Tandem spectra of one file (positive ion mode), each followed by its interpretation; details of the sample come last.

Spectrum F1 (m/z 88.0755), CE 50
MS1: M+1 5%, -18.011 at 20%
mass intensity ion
43.018 23 C2H3O+ (C2H7N lost)
43.054 13 C3H7+ (CH3NO lost)
50.977 12
70.065 77 C4H8N+ (H2O lost)
88.076 100 C4H10NO+ (precursor)
Ion C4H10NO+, likely [M+H]+ of C4H9NO; structure open. RT 69 s.

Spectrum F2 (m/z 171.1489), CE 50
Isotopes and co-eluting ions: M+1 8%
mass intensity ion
46.065 100 C2H8N+
55.054 43 C4H7+
72.044 82 C3H6NO+ (C6H13N lost)
89.071 54 C3H9N2O+ (C6H10 lost)
171.150 35 C9H19N2O+ (precursor)
Ion C9H19N2O+, likely [M+H]+ of C9H18N2O; structure open. Class: Organic carbonic acids and derivatives. RT 70 s.
Structure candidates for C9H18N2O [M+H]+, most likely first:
  3-Cyclohexyl-1,1-dimethylurea, CN(C)C(=O)NC1CCCCC1, p=0.19
  none of these, p=0.81

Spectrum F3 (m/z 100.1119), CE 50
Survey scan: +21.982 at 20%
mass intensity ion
55.054 26 C4H7+ (C2H7N lost)
83.086 25 C6H11+ (NH3 lost)
100.112 100 C6H14N+ (precursor)
Composition C6H14N+; not identified further. RT 71 s.

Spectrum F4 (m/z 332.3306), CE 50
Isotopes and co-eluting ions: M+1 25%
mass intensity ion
58.065 39 C3H8N+
91.054 100 C7H7+
240.268 24 C16H34N+ (C7H8 lost)
332.331 81 C23H42N+ (precursor)
[M]+ of C23H42N: Benzyl-dimethyl-tetradecylammonium, CCCCCCCCCCCCCC[N+](C)(C)Cc1ccccc1, or an isomer much like it. RT 71 s.
Structure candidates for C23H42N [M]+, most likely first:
  Benzyl-dimethyl-tetradecylammonium, CCCCCCCCCCCCCC[N+](C)(C)Cc1ccccc1, p=0.97
  none of these, p=0.03

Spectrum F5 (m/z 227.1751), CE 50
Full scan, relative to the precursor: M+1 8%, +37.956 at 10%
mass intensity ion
96.062 37
96.081 58 C6H10N+
114.091 85 C6H12NO+
129.908 44
227.174 100 C12H23N2O2+ (precursor)
Composition C12H23N2O2+; not identified further. RT 72 s.

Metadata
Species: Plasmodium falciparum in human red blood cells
Acquired on: Thermo Orbitrap Exploris 240
Sample metadata: strain: PfD7-GFP; health: infected; time: 8 h; material: red blood cells; treatment: vehicle (DMSO); chromatography: HILIC; Atlantis Premier BEH Z-HILIC (100 x 2.1mm, 1.7um)
Dataset: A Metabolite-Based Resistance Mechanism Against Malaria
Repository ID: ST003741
